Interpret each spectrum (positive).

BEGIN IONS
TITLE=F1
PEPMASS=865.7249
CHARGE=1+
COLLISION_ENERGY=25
865.7256 100 precursor
583.4714 5 C36H64NaO4+
561.4909 3 C36H65O4+
597.4884 3 C37H66NaO4+
585.4879 3 C36H66NaO4+
563.5060 3 C36H67O4+
609.4855 2
81.0709 2 C6H9+
589.5204 2
611.5067 2 C40H67O4+
575.5085 2
83.0864 2 C6H11+
95.0863 2 C7H11+
587.5060 1 C38H67O4+
END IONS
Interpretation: C54H98NaO6+; most likely C54H98O6 as [M+Na]+. No structure assigned. Class: Glycerolipids. Estimated probability 0.94. Retention 16.2 min.

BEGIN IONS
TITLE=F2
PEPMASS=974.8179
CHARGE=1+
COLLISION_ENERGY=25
95.0862 100 C7H11+
653.5504 97
81.0706 82 C6H9+
629.5497 71
121.1014 63 C9H13+
119.0857 54 C9H11+
91.0547 51 C7H7+
109.1015 48 C8H13+
93.0704 47 C7H9+
105.0703 44 C8H9+
79.0548 43 C6H7+
133.1013 42 C10H13+
131.0855 41 C10H11+
203.1797 40 C15H23+
END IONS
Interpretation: triacylglycerol; TG 60:9; C63H104O6; [M+NH4]+. Retention 16.1 min.

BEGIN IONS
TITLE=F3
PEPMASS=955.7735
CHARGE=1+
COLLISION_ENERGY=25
955.7732 100 precursor
673.5181 10 C43H70NaO4+
625.5164 6
651.5351 3 C41H72NaO4+
603.5367 3
83.0863 2 C6H11+
95.0862 2 C7H11+
81.0706 2 C6H9+
238.9486 1
353.2460 1 C22H34NaO2+
597.4876 1 C37H66NaO4+
699.5333 1 C45H72NaO4+
135.1173 1 C10H15+
109.1018 1 C8H13+
END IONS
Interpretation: Best ion formula, uncertain: C61H104NaO6+. Retention 16.2 min.

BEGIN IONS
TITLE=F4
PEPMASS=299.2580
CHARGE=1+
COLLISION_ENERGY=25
299.2583 100 precursor
95.0862 14 C7H11+
85.1020 12 C6H13+
109.1016 10 C8H13+
83.0862 8 C6H11+
81.0706 7 C6H9+
123.1167 6 C9H15+
225.2217 5 C15H29O+
97.1019 5 C7H13+
243.2317 3
151.1487 3 C11H19+
137.1325 2 C10H17+
126.8262 2
111.1171 2 C8H15+
END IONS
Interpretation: The ion is C18H35O3+. Estimated probability 1.00. Retention 16.3 min.

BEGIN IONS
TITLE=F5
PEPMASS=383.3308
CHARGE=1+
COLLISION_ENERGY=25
383.3311 100 precursor
81.0706 3 C6H9+
365.3214 3 C27H41+
154.9804 2
89.0114 2
END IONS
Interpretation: The ion is C27H43O+. Class: Steroids and steroid derivatives. Estimated probability 0.97. Retention 16.2 min.
Candidates, with the chance of each: CC(C)CCCC(C)C1CCC2C3=CC=C4CC(O)CCC4(C)C3=CCC21C as [M+H]+: 0.35; CC(C)=CCCC(C)C1CC=C2C3=C(CCC21C)C1(C)CCC(O)CC1CC3 as [M+H]+: 0.06; CC(C)CCCC(C)C1CCC2C3C(C=O)=C4C=CCCC4(C)C3CCC12C as [M+H]+: 0.06; CC(CC1CCCC1)C1CCC2C3=CC=C4CC(O)CCC4(C)C3CCC21C as [M+H]+: 0.06; Colestolone, CC(C)CCCC(C)C1CC(=O)C2=C3CCC4CC(O)CCC4(C)C3CCC21C as [M+H-H2O]+: 0.04; something else: 0.43

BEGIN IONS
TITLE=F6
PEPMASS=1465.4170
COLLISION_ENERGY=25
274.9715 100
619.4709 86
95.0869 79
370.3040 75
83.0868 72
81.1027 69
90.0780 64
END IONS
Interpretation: No annotation. Retention 16.2 min.

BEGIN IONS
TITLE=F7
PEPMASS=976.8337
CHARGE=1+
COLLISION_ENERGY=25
601.5201 100 C39H69O4+
95.0862 97 C7H11+
81.0706 92 C6H9+
677.5487 65
121.1017 64 C9H13+
93.0705 53 C7H9+
109.1018 47 C8H13+
83.0863 45 C6H11+
135.1169 44 C10H15+
97.1017 43 C7H13+
679.5720 42
107.0858 38 C8H11+
653.5522 37 C43H73O4+
133.1016 36 C10H13+
END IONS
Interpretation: Lipid: TG 60:8 (C63H106O6, [M+NH4]+). Sum composition; the individual chains are not resolved. Retention 16.3 min.

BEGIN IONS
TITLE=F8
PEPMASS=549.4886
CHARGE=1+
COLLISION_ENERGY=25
549.4884 100 precursor
95.0862 42 C7H11+
81.0707 28 C6H9+
83.0863 22 C6H11+
109.1017 21 C8H13+
97.1018 18 C7H13+
85.1019 14 C6H13+
123.1172 13 C9H15+
121.1014 12 C9H13+
211.2058 11 C14H27O+
111.1173 10 C8H15+
135.1170 10 C10H15+
265.2528 8
137.1327 7 C10H17+
END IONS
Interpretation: The ion is C35H65O4+. Estimated probability 1.00. Retention 16.3 min.

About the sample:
Mass spectrometer: Thermo Q Exactive Orbitrap
Run type: pooled QC
Method: positive ion mode
Run details: sample source: Renal cancer cells (RCC4) Factor Value[Ion; material: Renal cancer cells (RCC4); chromatography: Reversed phase; ACQUITY UPLC CSH C18 (150 x 2.1mm,1.7um)
Data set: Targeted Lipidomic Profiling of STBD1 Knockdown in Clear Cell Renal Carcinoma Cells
